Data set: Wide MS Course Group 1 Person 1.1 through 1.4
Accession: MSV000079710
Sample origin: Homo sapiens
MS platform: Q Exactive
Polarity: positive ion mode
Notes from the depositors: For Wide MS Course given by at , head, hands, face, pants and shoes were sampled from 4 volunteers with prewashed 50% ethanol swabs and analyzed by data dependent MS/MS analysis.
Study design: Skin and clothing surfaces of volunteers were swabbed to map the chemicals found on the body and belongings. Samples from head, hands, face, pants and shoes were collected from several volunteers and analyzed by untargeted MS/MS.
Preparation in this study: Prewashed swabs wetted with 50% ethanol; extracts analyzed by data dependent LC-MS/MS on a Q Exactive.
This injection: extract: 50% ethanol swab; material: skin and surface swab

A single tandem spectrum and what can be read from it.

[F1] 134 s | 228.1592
81.0710 23 C6H9+
84.9609 27
95.0865 25 C7H11+
97.0657 20 C6H9O+
99.0452 21 C5H7O2+
109.0661 21 C7H9O+
109.1021 44 C8H13+
121.1024 18 C9H13+
123.0807 100 C8H11O+
123.1180 21 C9H15+
124.0854 15
137.0596 13
139.0745 24
155.0717 53 C8H11O3+
163.9423 53
165.0909 85 C10H13O2+
167.1078 18 C10H15O2+
169.0885 14
181.9526 19
183.1030 23 C10H15O3+
186.9583 13
200.9212 50
The ion is C12H22NO3+.
